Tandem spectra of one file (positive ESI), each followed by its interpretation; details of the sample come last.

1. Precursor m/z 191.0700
mz[103.0542]=28 C8H7+ loss of C3H4O3,
mz[131.0491]=37 C9H7O+ loss of C2H4O2,
mz[132.0519]=4,
mz[133.0648]=4 C9H9O+ loss of C2H2O2,
mz[139.9821]=4,
mz[145.0650]=3 C10H9O+ loss of CH2O2,
mz[147.0441]=5,
mz[148.0519]=5 C9H8O2+•,
mz[159.0442]=5 C10H7O2+ loss of CH4O,
mz[160.0518]=6 C10H8O2+•,
mz[163.0754]=9 C10H11O2+ loss of CO,
mz[167.9771]=6,
mz[176.0468]=9 C10H8O3+•,
mz[191.0702]=100 precursor
Call: Composition C11H11O3+; not identified further. Estimated probability 1.00. RT = 125 s

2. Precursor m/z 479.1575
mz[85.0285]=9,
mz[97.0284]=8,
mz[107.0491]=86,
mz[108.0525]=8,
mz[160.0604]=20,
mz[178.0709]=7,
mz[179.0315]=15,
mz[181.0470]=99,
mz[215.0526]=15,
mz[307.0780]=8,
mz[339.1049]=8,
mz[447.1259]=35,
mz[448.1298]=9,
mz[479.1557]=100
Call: Unknown. RT = 138 s

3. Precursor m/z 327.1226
mz[105.0335]=90 C7H5O+,
mz[131.0493]=28 C9H7O+,
mz[137.0596]=100 C8H9O2+,
mz[147.0440]=65,
mz[161.0598]=39 C10H9O2+,
mz[175.0754]=42 C11H11O2+,
mz[203.0701]=38 C12H11O3+,
mz[249.0903]=31 C17H13O2+ loss of C2H6O3,
mz[267.1011]=58 C17H15O3+ loss of C2H4O2,
mz[277.0856]=55 C18H13O3+ loss of CH6O2,
mz[294.0880]=39 C18H14O4+•,
mz[295.0953]=49 C18H15O4+ loss of CH4O,
mz[309.1115]=68 C19H17O4+ loss of H2O,
mz[327.1210]=73 precursor
Call: Composition C19H19O5+; not identified further. Estimated probability 1.00. RT = 125 s

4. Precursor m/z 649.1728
mz[71.0494]=4,
mz[85.0284]=12 C4H5O2+,
mz[97.0283]=5 C5H5O2+,
mz[107.0491]=100 C7H7O+,
mz[131.0490]=4 C9H7O+,
mz[147.0441]=43,
mz[203.0526]=3,
mz[259.0781]=4,
mz[325.0681]=8 C16H14NaO6+,
mz[347.0948]=52 C12H20NaO10+,
mz[348.0981]=3,
mz[351.0668]=3,
mz[513.1210]=3,
mz[649.1730]=51 precursor
Call: Likely formula C28H34O16 ([M+Na]+, ion C28H34NaO16+). Another ion of the same compound would help confirm this. Estimated probability 0.92. RT = 137 s

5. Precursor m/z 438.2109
mz[95.0492]=10 C6H7O+,
mz[105.0336]=10 C7H5O+,
mz[107.0490]=7 C7H7O+,
mz[123.0440]=44 C7H7O2+,
mz[137.0597]=51 C8H9O2+,
mz[140.0466]=6,
mz[147.0440]=10,
mz[151.0390]=20 C8H7O3+,
mz[155.0702]=48 C8H11O3+,
mz[167.0703]=14 C9H11O3+,
mz[183.0651]=100 C9H11O4+,
mz[195.0652]=7 C10H11O4+,
mz[225.0759]=12 C11H13O5+,
mz[345.1328]=8 C19H21O6+ loss of C3H11NO2
Call: Likely formula C22H28O8 ([M+NH4]+, ion C22H32NO8+). Estimated probability 0.98. RT = 125 s

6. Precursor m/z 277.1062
mz[107.0491]=100 C7H7O+,
mz[108.0524]=7,
mz[123.0440]=14 C7H7O2+,
mz[139.0389]=6 C7H7O3+,
mz[171.0651]=9 C8H11O4+,
mz[183.0651]=59 C9H11O4+ loss of C6H6O,
mz[184.0684]=6
Call: Likely formula C15H16O5 ([M+H]+, ion C15H17O5+). Likely class: Benzene and substituted derivatives. Estimated probability 0.99. RT = 134 s.
Candidates for C15H16O5 [M+H]+, with the chance of each: COc1cc(O)c(Cc2ccccc2O)c(OC)c1O (in silico) (0.07) | COc1cc(Cc2ccccc2O)c(O)c(OC)c1O (in silico) (0.03) | something else (0.90)

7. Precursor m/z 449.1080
mz[85.0285]=15 C4H5O2+,
mz[97.0284]=10 C5H5O2+,
mz[105.0335]=12 C7H5O+,
mz[107.0491]=42 C7H7O+,
mz[149.0233]=64 C8H5O3+,
mz[153.0182]=100 C7H5O4+,
mz[167.0340]=15 C8H7O4+,
mz[167.0702]=13 C9H11O3+,
mz[195.0287]=20 C9H7O5+,
mz[215.0702]=56 C13H11O3+,
mz[243.0650]=96 C14H11O4+,
mz[244.0683]=15,
mz[271.0597]=34 C15H11O5+,
mz[289.0700]=55 C15H13O6+
Call: Composition C21H21O11+; not identified further. Estimated probability 0.98. RT = 127 s

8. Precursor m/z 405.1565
mz[105.0334]=10 C7H5O+,
mz[107.0491]=54 C7H7O+,
mz[147.0440]=14,
mz[153.0182]=6 C7H5O4+,
mz[161.0594]=7 C10H9O2+,
mz[167.0703]=100 C9H11O3+,
mz[168.0739]=11,
mz[175.0751]=7 C11H11O2+,
mz[183.0803]=8 C13H11O+,
mz[203.0700]=11 C12H11O3+,
mz[229.0863]=11 C14H13O3+,
mz[273.0753]=30 C15H13O5+,
mz[274.0786]=6,
mz[339.1240]=7 C20H19O5+ loss of CH6O3
Call: Composition C21H25O8+; not identified further. Estimated probability 1.00. RT = 128 s

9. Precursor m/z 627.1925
mz[85.0285]=63 C4H5O2+,
mz[97.0284]=18 C5H5O2+,
mz[107.0491]=39 C7H7O+,
mz[127.0389]=18 C6H7O3+,
mz[145.0495]=22 C6H9O4+,
mz[163.0390]=37 C9H7O3+,
mz[167.0339]=78 C8H7O4+,
mz[203.0289]=12,
mz[209.0443]=18 C10H9O5+,
mz[229.0859]=35 C14H13O3+,
mz[257.0805]=68 C15H13O4+,
mz[285.0751]=27 C16H13O5+,
mz[303.0855]=100 C16H15O6+,
mz[304.0891]=16
Call: Likely formula C28H34O16 ([M+H]+, ion C28H35O16+). Estimated probability 1.00. RT = 136 s.
Candidates for C28H34O16 [M+H]+, with the chance of each: COc1cc(O)c2c(c1)OC(c1ccc(O)cc1)C(OC1OC(CO)C(O)C(O)C1OC1OC(CO)C(O)C(O)C1O)C2=O (in silico) (0.19) | something else (0.81)

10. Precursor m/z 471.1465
mz[71.0494]=29 C4H7O+,
mz[85.0285]=37 C4H5O2+,
mz[97.0286]=5 C5H5O2+,
mz[107.0491]=12 C7H7O+,
mz[119.0491]=6 C8H7O+,
mz[123.0441]=5 C7H7O2+,
mz[129.0546]=16 C6H9O3+,
mz[131.0494]=8 C9H7O+,
mz[140.0681]=5,
mz[147.0441]=100,
mz[148.0475]=31,
mz[161.0444]=9 C6H9O5+,
mz[165.0547]=22 C9H9O3+,
mz[183.0654]=7 C9H11O4+
Call: Composition C21H27O12+; not identified further. Estimated probability 0.98. RT = 126 s

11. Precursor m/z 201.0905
mz[83.0494]=8 C5H7O+,
mz[107.0492]=43 C7H7O+ loss of C6H6O,
mz[128.9507]=21,
mz[131.0494]=14 C9H7O+ loss of C4H6O,
mz[145.0647]=23 C10H9O+ loss of C3H4O,
mz[146.9612]=9,
mz[155.0854]=15 C12H11+ loss of CH2O2,
mz[157.0649]=28 C11H9O+ loss of C2H4O,
mz[159.0801]=7 C11H11O+ loss of C2H2O,
mz[165.0702]=12 C13H9+ loss of 2 H2O,
mz[173.0957]=17 C12H13O+ loss of CO,
mz[183.0805]=100 C13H11O+ loss of H2O,
mz[184.0838]=18,
mz[201.0909]=83 precursor
Call: Composition C13H13O2+; not identified further. Estimated probability 1.00. RT = 138 s

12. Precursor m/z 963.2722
mz[107.0492]=83 C7H7O+,
mz[147.0439]=29,
mz[304.3378]=4,
mz[329.0840]=20 C12H18NaO9+,
mz[343.9649]=4,
mz[445.1107]=6,
mz[446.1120]=7,
mz[447.1243]=6,
mz[467.1147]=16,
mz[468.1193]=5,
mz[493.1310]=100,
mz[494.1325]=19,
mz[519.1813]=13,
mz[540.5923]=5
Call: Likely formula C21H26O12 ([2M+Na]+, ion C42H52NaO24+). Another ion of the same compound would help confirm this. Estimated probability 0.92. RT = 128 s

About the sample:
Organism: Mus musculus
Acquired on: Q Exactive
Preparation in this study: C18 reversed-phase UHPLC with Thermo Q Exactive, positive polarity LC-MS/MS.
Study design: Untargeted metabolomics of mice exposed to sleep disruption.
Treatment: sleep disruption (group not specified)
Strain: C57BL/6N
Method: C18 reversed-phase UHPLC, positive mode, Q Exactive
Data set: ONR MouseStudy
